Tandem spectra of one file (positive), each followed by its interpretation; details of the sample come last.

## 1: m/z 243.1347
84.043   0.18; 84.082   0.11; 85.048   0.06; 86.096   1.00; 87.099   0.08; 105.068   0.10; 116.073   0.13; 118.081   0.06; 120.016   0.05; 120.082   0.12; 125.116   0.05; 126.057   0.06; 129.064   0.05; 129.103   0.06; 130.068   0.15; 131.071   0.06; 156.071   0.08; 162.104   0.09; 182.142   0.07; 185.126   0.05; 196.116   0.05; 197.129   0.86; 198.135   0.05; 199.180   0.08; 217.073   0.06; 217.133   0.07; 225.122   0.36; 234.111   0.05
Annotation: Ion C11H19N2O4+, likely [M+H]+ of C11H18N2O4; structure open. Class: Carboxylic acids and derivatives. Confidence 0.92. RT = 112 s.
Ranked candidates for C11H18N2O4 [M+H]+: CC(C)CC1NC(=O)C(CCC(=O)O)NC1=O 0.38; Pyroglutamylleucine, CC(C)CC(NC(=O)C1CCC(=O)N1)C(=O)O 0.06; 3-(5-butan-2-yl-3,6-dioxopiperazin-2-yl)propanoic acid, CCC(C)C1NC(=O)C(CCC(=O)O)NC1=O 0.06; not listed 0.50
Annotated peaks: m/z 225.122 C11H17N2O3+; m/z 197.129 C10H17N2O2+; m/z 129.103 C6H13N2O+; m/z 129.064 C5H9N2O2+; m/z 120.082 C8H10N+; m/z 86.096 C5H12N+; m/z 84.082 C5H10N+; m/z 84.043 C4H6NO+

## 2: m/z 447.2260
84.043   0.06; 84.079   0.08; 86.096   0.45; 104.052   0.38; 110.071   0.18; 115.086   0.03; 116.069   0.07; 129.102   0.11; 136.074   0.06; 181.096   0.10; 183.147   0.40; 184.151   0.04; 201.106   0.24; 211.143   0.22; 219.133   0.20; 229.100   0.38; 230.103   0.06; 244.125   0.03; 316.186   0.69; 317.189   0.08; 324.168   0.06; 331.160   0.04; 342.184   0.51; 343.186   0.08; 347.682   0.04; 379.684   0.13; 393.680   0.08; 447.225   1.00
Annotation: Ion C19H35N4O6S+, likely [M+H]+ of C19H34N4O6S; structure open. Confidence 1.00. RT = 129 s.
Ranked candidates for C19H34N4O6S [M+H]+: CSCCC(N)C(=O)N1CCCC1C(=O)NC(CC(C)C)C(=O)NC(CO)C(=O)O (in silico) 0.08; CCC(C)C(NC(=O)C1CCCN1C(=O)C(N)CCSC)C(=O)NC(CO)C(=O)O (in silico) 0.07; not listed 0.85
Annotated peaks: m/z 447.225 precursor; m/z 342.184 C16H28N3O3S+; m/z 219.133 C9H19N2O4+; m/z 211.143 C11H19N2O2+; m/z 201.106 C9H17N2OS+; m/z 183.147 C10H19N2O+; m/z 181.096 C9H13N2O2+; m/z 136.074 C8H10NO+; m/z 129.102 C6H13N2O+; m/z 115.086 C5H11N2O+; m/z 110.071 C5H8N3+; m/z 104.052 C4H10NS+; m/z 86.096 C5H12N+; m/z 84.079 C5H10N+; m/z 84.043 C4H6NO+

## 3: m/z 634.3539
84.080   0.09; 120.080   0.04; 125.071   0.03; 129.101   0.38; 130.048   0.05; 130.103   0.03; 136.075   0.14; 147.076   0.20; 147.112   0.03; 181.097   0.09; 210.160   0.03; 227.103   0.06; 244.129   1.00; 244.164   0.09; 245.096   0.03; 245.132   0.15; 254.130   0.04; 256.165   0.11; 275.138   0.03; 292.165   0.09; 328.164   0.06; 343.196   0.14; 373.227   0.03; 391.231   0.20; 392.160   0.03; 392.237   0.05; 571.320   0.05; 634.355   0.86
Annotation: Ion C30H48N7O8+, likely [M+H]+ of C30H47N7O8; structure open. Class: Carboxylic acids and derivatives. Confidence 0.97. RT = 92 s.
Ranked candidates for C30H47N7O8 [M+H]+: CC(C)C(NC(=O)C(CCCCN)NC(=O)C(N)Cc1ccc(O)cc1)C(=O)N1CCCC1C(=O)NC(CCC(N)=O)C(=O)O (in silico) 0.21; CC(C)C(NC(=O)C(Cc1ccc(O)cc1)NC(=O)C(N)CCCCN)C(=O)N1CCCC1C(=O)NC(CCC(N)=O)C(=O)O (in silico) 0.04; not listed 0.75
Annotated peaks: m/z 634.355 precursor; m/z 571.320 C29H43N6O6+; m/z 328.164 C18H22N3O3+; m/z 292.165 C15H22N3O3+; m/z 256.165 C12H22N3O3+; m/z 254.130 C15H16N3O+; m/z 244.164 C11H22N3O3+; m/z 181.097 C9H13N2O2+; m/z 147.076 C5H11N2O3+; m/z 136.075 C8H10NO+; m/z 129.101 C6H13N2O+; m/z 84.080 C5H10N+

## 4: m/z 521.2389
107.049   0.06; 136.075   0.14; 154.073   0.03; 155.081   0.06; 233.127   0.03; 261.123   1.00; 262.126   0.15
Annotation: Composition C28H33N4O6+; not identified further. Class: Carboxylic acids and derivatives. Confidence 1.00. RT = 88 s.
Annotated peaks: m/z 261.123 C14H17N2O3+; m/z 155.081 C7H11N2O2+; m/z 136.075 C8H10NO+; m/z 107.049 C7H7O+

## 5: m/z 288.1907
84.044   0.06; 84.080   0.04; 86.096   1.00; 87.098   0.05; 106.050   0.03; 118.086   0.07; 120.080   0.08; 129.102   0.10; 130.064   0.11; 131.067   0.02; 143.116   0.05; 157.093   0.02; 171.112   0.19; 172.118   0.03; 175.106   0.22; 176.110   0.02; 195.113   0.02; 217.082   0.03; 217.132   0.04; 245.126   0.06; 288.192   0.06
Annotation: Ion C13H26N3O4+, likely [M+H]+ of C13H25N3O4; structure open. Class: Polypeptides. Confidence 0.98. RT = 130 s.
Ranked candidates for C13H25N3O4 [M+H]+: Leu-Gly-Val, CC(C)CC(N)C(=O)NCC(=O)NC(C(=O)O)C(C)C 0.28; Ile-Gly-Val, CCC(C)C(N)C(=O)NCC(=O)NC(C(=O)O)C(C)C 0.17; not listed 0.55
Annotated peaks: m/z 288.192 precursor; m/z 175.106 C7H15N2O3+; m/z 171.112 C8H15N2O2+; m/z 143.116 C7H15N2O+; m/z 130.064 C9H8N+; m/z 129.102 C6H13N2O+; m/z 120.080 C8H10N+; m/z 118.086 C5H12NO2+; m/z 86.096 C5H12N+; m/z 84.080 C5H10N+; m/z 84.044 C4H6NO+

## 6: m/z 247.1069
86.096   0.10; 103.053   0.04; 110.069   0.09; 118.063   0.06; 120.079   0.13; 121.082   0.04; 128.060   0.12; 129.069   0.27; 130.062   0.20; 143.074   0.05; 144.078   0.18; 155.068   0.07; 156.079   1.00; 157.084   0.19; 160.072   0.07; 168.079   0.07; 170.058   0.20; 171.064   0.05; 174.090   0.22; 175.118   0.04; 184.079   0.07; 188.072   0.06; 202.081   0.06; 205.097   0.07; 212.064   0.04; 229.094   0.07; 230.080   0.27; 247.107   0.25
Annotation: Ion C13H15N2O3+, likely [M+H]+ of C13H14N2O3; structure open. Confidence 0.91. RT = 79 s.
Ranked candidates for C13H14N2O3 [M+H]+: O=C(O)C1Cc2c([nH]c3ccccc23)C(CO)N1 0.43; 2-amino-5-(1H-indol-3-yl)-4-oxopentanoic acid, NC(CC(=O)Cc1c[nH]c2ccccc12)C(=O)O 0.04; not listed 0.53
Annotated peaks: m/z 247.107 precursor; m/z 230.080 C13H12NO3+; m/z 229.094 C13H13N2O2+; m/z 205.097 C11H13N2O2+; m/z 174.090 C11H12NO+; m/z 170.058 C11H8NO+; m/z 168.079 C12H10N+; m/z 156.079 C11H10N+; m/z 129.069 C10H9+; m/z 120.079 C8H10N+

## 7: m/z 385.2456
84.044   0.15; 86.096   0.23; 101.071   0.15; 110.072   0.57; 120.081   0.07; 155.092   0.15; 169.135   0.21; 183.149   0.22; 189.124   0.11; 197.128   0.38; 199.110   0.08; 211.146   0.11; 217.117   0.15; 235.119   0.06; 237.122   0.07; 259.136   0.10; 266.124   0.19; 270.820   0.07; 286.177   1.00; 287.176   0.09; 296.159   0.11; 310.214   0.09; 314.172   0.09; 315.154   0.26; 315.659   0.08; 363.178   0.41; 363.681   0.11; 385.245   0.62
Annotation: Ion C18H33N4O5+, likely [M+H]+ of C18H32N4O5; structure open. Class: Polypeptides. Confidence 0.94. RT = 120 s.
Ranked candidates for C18H32N4O5 [M+H]+: CC(C)CC(NC(=O)C1CCCN1C(=O)C(N)C(C)C)C(=O)NCC(=O)O (in silico) 0.15; CCC(C)C(NC(=O)C1CCCN1C(=O)C(N)C(C)C)C(=O)NCC(=O)O (in silico) 0.04; not listed 0.81
Annotated peaks: m/z 385.245 precursor; m/z 314.172 C14H24N3O5+; m/z 310.214 C16H28N3O3+; m/z 296.159 C14H22N3O4+; m/z 287.176 C17H23N2O2+; m/z 286.177 C13H24N3O4+; m/z 237.122 C12H17N2O3+; m/z 217.117 C9H17N2O4+; m/z 197.128 C10H17N2O2+; m/z 189.124 C8H17N2O3+; m/z 183.149 C10H19N2O+; m/z 169.135 C9H17N2O+; m/z 155.092 C6H11N4O+; m/z 120.081 C8H10N+; m/z 110.072 C5H8N3+; m/z 101.071 C4H9N2O+; m/z 86.096 C5H12N+; m/z 84.044 C4H6NO+

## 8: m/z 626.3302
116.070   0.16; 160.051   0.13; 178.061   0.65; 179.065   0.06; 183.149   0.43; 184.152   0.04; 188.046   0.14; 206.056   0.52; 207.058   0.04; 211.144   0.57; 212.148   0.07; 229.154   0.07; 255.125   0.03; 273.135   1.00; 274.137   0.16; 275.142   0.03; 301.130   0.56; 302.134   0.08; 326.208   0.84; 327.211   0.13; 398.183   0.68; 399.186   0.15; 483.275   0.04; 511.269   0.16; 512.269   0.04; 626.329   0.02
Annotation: Ion C31H44N7O7+, likely [M+H]+ of C31H43N7O7; structure open. Class: Carboxylic acids and derivatives. Confidence 0.96. RT = 188 s.
Annotated peaks: m/z 626.329 precursor; m/z 398.183 C20H24N5O4+; m/z 229.154 C11H21N2O3+; m/z 211.144 C11H19N2O2+; m/z 206.056 C9H8N3O3+; m/z 188.046 C9H6N3O2+; m/z 183.149 C10H19N2O+; m/z 178.061 C8H8N3O2+; m/z 160.051 C8H6N3O+; m/z 116.070 C5H10NO2+

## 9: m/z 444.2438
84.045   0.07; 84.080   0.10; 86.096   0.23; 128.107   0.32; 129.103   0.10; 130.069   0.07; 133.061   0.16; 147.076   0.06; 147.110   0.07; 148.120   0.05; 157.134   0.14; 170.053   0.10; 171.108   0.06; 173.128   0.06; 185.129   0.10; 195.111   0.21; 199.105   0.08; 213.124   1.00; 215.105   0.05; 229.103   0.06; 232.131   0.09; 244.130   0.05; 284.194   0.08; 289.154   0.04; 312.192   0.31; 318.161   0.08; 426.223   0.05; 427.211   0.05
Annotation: Ion C19H34N5O7+, likely [M+H]+ of C19H33N5O7; structure open. Confidence 0.94. RT = 113 s.
Annotated peaks: m/z 312.192 C15H26N3O4+; m/z 289.154 C16H21N2O3+; m/z 244.130 C10H18N3O4+; m/z 229.103 C6H17N2O7+; m/z 215.105 C14H15O2+; m/z 213.124 C10H17N2O3+; m/z 185.129 C9H17N2O2+; m/z 173.128 C8H17N2O2+; m/z 157.134 C8H17N2O+; m/z 147.076 C5H11N2O3+; m/z 133.061 C4H9N2O3+; m/z 129.103 C6H13N2O+; m/z 128.107 C7H14NO+; m/z 86.096 C5H12N+; m/z 84.080 C5H10N+; m/z 84.045 C4H6NO+

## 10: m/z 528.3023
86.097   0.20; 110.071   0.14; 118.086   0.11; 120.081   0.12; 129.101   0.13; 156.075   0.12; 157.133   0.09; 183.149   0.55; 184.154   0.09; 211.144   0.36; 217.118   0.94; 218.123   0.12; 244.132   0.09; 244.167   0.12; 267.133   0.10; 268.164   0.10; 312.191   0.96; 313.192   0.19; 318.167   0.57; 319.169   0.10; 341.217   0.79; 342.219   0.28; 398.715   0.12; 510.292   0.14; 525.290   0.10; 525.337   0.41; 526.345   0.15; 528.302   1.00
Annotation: Ion C24H42N5O8+, likely [M+H]+ of C24H41N5O8; structure open. Class: Polypeptides. Confidence 0.97. RT = 98 s.
Ranked candidates for C24H41N5O8 [M+H]+: CCC(C)C(NC(=O)C1CCCN1)C(=O)NC(C(=O)N1CCCC1C(=O)NC(C(=O)O)C(C)O)C(C)O (in silico) 0.08; CC(C)CC(NC(=O)C1CCCN1)C(=O)NC(C(=O)N1CCCC1C(=O)NC(C(=O)O)C(C)O)C(C)O (in silico) 0.05; not listed 0.87
Annotated peaks: m/z 510.292 C24H40N5O7+; m/z 312.191 C15H26N3O4+; m/z 268.164 C13H22N3O3+; m/z 267.133 C13H19N2O4+; m/z 244.132 C15H18NO2+; m/z 217.118 C9H17N2O4+; m/z 211.144 C11H19N2O2+; m/z 183.149 C10H19N2O+; m/z 157.133 C8H17N2O+; m/z 156.075 C6H10N3O2+; m/z 129.101 C6H13N2O+; m/z 120.081 C8H10N+; m/z 118.086 C5H12NO2+; m/z 110.071 C5H8N3+; m/z 86.097 C5H12N+

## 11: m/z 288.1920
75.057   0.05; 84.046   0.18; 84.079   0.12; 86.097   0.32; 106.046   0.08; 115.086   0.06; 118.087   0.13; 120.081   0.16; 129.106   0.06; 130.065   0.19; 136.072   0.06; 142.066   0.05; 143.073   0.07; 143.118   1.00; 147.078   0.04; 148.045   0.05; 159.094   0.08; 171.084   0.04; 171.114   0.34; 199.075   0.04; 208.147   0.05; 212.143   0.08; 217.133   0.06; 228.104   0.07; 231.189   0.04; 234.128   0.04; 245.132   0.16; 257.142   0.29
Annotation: Ion C13H26N3O4+, likely [M+H]+ of C13H25N3O4; structure open. Confidence 0.96. RT = 101 s.
Ranked candidates for C13H25N3O4 [M+H]+: Gly-Leu-Val, CC(C)CC(NC(=O)CN)C(=O)NC(C(=O)O)C(C)C 0.14; Gly-Ile-Val, CCC(C)C(NC(=O)CN)C(=O)NC(C(=O)O)C(C)C 0.09; not listed 0.77
Annotated peaks: m/z 217.133 C13H17N2O+; m/z 171.114 C8H15N2O2+; m/z 143.118 C7H15N2O+; m/z 142.066 C10H8N+; m/z 136.072 C3H10N3O3+; m/z 130.065 C9H8N+; m/z 120.081 C8H10N+; m/z 118.087 C5H12NO2+; m/z 115.086 C5H11N2O+; m/z 86.097 C5H12N+; m/z 84.079 C5H10N+; m/z 84.046 C4H6NO+; m/z 75.057 C2H7N2O+

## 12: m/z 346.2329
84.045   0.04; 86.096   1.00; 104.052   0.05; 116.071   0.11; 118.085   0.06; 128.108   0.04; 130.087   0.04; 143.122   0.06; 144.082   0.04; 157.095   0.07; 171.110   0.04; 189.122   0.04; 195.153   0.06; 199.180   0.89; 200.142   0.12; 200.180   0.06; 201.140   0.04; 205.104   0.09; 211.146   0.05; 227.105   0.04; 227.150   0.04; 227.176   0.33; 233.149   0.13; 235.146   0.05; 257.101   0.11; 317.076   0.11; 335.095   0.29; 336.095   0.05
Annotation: Ion C16H32N3O5+, likely [M+H]+ of C16H31N3O5; structure open. Class: Polypeptides. Confidence 0.96. RT = 98 s.
Annotated peaks: m/z 233.149 C10H21N2O4+; m/z 227.176 C12H23N2O2+; m/z 201.140 C13H17N2+; m/z 200.142 C14H18N+; m/z 199.180 C11H23N2O+; m/z 189.122 C8H17N2O3+; m/z 157.095 C7H13N2O2+; m/z 144.082 C10H10N+; m/z 130.087 C6H12NO2+; m/z 128.108 C7H14NO+; m/z 118.085 C5H12NO2+; m/z 116.071 C5H10NO2+; m/z 86.096 C5H12N+

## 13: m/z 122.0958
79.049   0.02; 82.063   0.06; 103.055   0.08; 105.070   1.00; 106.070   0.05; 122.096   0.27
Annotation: Composition C8H12N+; not identified further. Class: Benzene and substituted derivatives. Confidence 1.00. RT = 104 s.
Annotated peaks: m/z 122.096 precursor; m/z 105.070 C8H9+

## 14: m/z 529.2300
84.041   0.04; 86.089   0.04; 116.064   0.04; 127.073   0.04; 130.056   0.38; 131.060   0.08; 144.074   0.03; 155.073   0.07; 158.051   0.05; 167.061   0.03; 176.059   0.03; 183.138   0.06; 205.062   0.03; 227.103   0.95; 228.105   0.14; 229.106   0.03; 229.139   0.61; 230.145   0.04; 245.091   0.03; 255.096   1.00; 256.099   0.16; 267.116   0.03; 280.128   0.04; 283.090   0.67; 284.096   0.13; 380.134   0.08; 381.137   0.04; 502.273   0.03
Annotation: Not annotated. RT = 183 s

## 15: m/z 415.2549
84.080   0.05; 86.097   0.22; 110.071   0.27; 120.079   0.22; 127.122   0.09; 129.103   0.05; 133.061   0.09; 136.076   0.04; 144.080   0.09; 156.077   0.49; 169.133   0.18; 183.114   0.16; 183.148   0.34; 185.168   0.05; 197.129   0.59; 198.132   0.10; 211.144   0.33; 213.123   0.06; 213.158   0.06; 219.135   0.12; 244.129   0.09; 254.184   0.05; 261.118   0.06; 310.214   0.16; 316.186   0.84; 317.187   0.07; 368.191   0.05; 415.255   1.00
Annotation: Ion C19H35N4O6+, likely [M+H]+ of C19H34N4O6; structure open. Class: Polypeptides. Confidence 0.98. RT = 87 s.
Ranked candidates for C19H34N4O6 [M+H]+: CC(C)CC(NC(=O)C1CCCN1C(=O)C(N)C(C)C)C(=O)NC(CO)C(=O)O (in silico) 0.06; CCC(C)C(NC(=O)C1CCCN1C(=O)C(N)C(C)C)C(=O)NC(CO)C(=O)O (in silico) 0.04; not listed 0.90
Annotated peaks: m/z 415.255 precursor; m/z 316.186 C14H26N3O5+; m/z 310.214 C16H28N3O3+; m/z 261.118 C9H17N4O5+; m/z 254.184 C13H24N3O2+; m/z 244.129 C10H18N3O4+; m/z 219.135 C9H19N2O4+; m/z 213.158 C11H21N2O2+; m/z 213.123 C10H17N2O3+; m/z 211.144 C11H19N2O2+; m/z 197.129 C10H17N2O2+; m/z 183.148 C10H19N2O+; m/z 183.114 C14H15+; m/z 169.133 C9H17N2O+; m/z 156.077 C6H10N3O2+; m/z 144.080 C10H10N+; m/z 136.076 C8H10NO+; m/z 133.061 C4H9N2O3+; m/z 129.103 C6H13N2O+; m/z 127.122 C7H15N2+; m/z 120.079 C8H10N+; m/z 110.071 C5H8N3+; m/z 86.097 C5H12N+; m/z 84.080 C5H10N+

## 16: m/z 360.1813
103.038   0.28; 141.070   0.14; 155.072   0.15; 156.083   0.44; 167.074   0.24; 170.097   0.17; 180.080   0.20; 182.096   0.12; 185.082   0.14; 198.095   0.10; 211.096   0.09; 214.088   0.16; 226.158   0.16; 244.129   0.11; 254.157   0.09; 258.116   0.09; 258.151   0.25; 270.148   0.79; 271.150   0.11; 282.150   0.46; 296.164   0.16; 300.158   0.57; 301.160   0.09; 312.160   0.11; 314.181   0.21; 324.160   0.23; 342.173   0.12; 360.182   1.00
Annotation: Ion C20H26NO5+, likely [M+H]+ of C20H25NO5; structure open. Confidence 0.93. RT = 192 s.
Annotated peaks: m/z 360.182 precursor; m/z 324.160 C20H22NO3+; m/z 312.160 C19H22NO3+; m/z 300.158 C18H22NO3+; m/z 296.164 C19H22NO2+; m/z 282.150 C18H20NO2+; m/z 270.148 C17H20NO2+; m/z 258.151 C16H20NO2+; m/z 226.158 C16H20N+; m/z 211.096 C11H15O4+; m/z 185.082 C9H13O4+; m/z 182.096 C13H12N+; m/z 180.080 C13H10N+; m/z 170.097 C12H12N+; m/z 141.070 C11H9+; m/z 103.038 C4H7O3+

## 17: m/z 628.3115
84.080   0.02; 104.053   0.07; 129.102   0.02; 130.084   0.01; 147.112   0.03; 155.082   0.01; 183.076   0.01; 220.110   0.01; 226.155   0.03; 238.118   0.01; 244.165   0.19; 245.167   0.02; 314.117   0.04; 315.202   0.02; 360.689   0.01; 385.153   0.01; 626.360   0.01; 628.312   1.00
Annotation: Ion C27H46N7O8S+, likely [M+H]+ of C27H45N7O8S; structure open. Class: Polypeptides. Confidence 0.97. RT = 85 s.
Ranked candidates for C27H45N7O8S [M+H]+: CSCCC(NC(=O)C(C)NC(=O)C1CCC(=O)N1)C(=O)NC(C)C(=O)N1CCCC1C(=O)NC(CCCCN)C(=O)O (in silico) 0.20; not listed 0.80
Annotated peaks: m/z 628.312 precursor; m/z 315.202 C14H27N4O4+; m/z 244.165 C11H22N3O3+; m/z 238.118 C11H16N3O3+; m/z 226.155 C11H20N3O2+; m/z 183.076 C8H11N2O3+; m/z 155.082 C7H11N2O2+; m/z 147.112 C6H15N2O2+; m/z 129.102 C6H13N2O+; m/z 104.053 C4H10NS+; m/z 84.080 C5H10N+

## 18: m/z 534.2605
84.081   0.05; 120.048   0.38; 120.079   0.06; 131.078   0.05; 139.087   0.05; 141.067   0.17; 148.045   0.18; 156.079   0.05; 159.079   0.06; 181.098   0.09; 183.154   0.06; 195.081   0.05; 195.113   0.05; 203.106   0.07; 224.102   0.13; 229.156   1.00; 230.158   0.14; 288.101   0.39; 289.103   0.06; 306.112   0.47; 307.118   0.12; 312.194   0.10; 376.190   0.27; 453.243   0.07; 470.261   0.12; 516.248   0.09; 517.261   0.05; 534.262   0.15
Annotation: Ion C22H40N5O8S+, likely [M+H]+ of C22H39N5O8S; structure open. Class: Polypeptides. Confidence 0.96. RT = 111 s.
Annotated peaks: m/z 534.262 precursor; m/z 516.248 C22H38N5O7S+; m/z 306.112 C11H20N3O5S+; m/z 224.102 C10H14N3O3+; m/z 203.106 C13H15O2+; m/z 195.113 C10H15N2O2+; m/z 181.098 C9H13N2O2+; m/z 156.079 C11H10N+; m/z 139.087 C7H11N2O+; m/z 120.079 C8H10N+; m/z 120.048 C4H10NOS+; m/z 84.081 C5H10N+

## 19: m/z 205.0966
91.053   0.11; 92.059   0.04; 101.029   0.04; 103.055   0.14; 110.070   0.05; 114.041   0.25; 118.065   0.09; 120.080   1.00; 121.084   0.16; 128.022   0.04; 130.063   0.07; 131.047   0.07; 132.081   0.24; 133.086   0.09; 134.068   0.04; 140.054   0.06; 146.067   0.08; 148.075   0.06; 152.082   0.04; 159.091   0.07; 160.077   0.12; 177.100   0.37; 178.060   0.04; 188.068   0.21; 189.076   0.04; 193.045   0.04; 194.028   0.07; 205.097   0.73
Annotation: Ion C11H13N2O2+, likely [M+H]+ of C11H12N2O2; structure open. Confidence 0.95. RT = 85 s.
Ranked candidates for C11H12N2O2 [M+H]+: O=C1CNC(=O)C(Cc2ccccc2)N1 0.42; 5-benzyl-1,3-diazinane-4,6-dione, O=C1NCNC(=O)C1Cc1ccccc1 0.03; not listed 0.55
Annotated peaks: m/z 205.097 precursor; m/z 177.100 C10H13N2O+; m/z 160.077 C10H10NO+; m/z 159.091 C10H11N2+; m/z 148.075 C9H10NO+; m/z 132.081 C9H10N+; m/z 120.080 C8H10N+; m/z 118.065 C8H8N+; m/z 103.055 C8H7+; m/z 91.053 C7H7+

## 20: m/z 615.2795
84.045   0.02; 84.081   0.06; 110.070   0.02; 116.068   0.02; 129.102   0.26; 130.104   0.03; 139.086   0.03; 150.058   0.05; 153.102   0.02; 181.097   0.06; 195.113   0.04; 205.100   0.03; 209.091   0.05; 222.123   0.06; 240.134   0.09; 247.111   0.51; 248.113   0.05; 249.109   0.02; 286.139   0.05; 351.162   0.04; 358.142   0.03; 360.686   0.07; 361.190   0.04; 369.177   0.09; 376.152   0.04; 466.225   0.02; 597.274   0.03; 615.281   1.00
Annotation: Ion C26H43N6O9S+, likely [M+H]+ of C26H42N6O9S; structure open. Class: Polypeptides. Confidence 0.94. RT = 84 s.
Ranked candidates for C26H42N6O9S [M+H]+: CSCCC(NC(=O)C1CCCN1C(=O)C(CCC(=O)O)NC(=O)C(CCCCN)NC(=O)C1CCC(=O)N1)C(=O)O (in silico) 0.23; not listed 0.77
Annotated peaks: m/z 615.281 precursor; m/z 597.274 C26H41N6O8S+; m/z 240.134 C11H18N3O3+; m/z 222.123 C11H16N3O2+; m/z 209.091 C10H13N2O3+; m/z 195.113 C10H15N2O2+; m/z 181.097 C9H13N2O2+; m/z 150.058 C5H12NO2S+; m/z 139.086 C7H11N2O+; m/z 129.102 C6H13N2O+; m/z 84.081 C5H10N+; m/z 84.045 C4H6NO+

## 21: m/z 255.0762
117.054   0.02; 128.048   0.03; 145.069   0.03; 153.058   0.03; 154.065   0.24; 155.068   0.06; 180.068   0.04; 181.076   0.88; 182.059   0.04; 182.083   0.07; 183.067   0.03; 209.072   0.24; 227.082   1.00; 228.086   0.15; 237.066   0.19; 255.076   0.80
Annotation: Composition C14H11N2O3+; not identified further. Confidence 1.00. RT = 190 s.
Annotated peaks: m/z 255.076 precursor; m/z 237.066 C14H9N2O2+; m/z 227.082 C13H11N2O2+; m/z 209.072 C13H9N2O+; m/z 181.076 C12H9N2+; m/z 154.065 C11H8N+

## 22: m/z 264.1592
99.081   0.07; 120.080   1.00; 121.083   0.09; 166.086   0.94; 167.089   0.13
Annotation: [M+H]+, C15H21NO3, CCCCCC(=O)NC(Cc1ccccc1)C(=O)O, Phe-C6:0 [level 2]. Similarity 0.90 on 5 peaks. RT = 197 s.
Annotated peaks: m/z 166.086 C9H12NO2+ (piece *NC(Cc1ccccc1)C(=O)O); m/z 120.080 C8H10N+ phenylalanine immonium; m/z 99.081 C6H11O+ (piece *C(=O)CCCCC)

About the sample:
Species named by the depositors: Escherichia coli
Instrument: maXis 4G
Extract: solid-phase extraction, methanol eluate
Medium: tryptic soy broth
Material: culture supernatant
Dataset: AMG Bloom Attack
Accession: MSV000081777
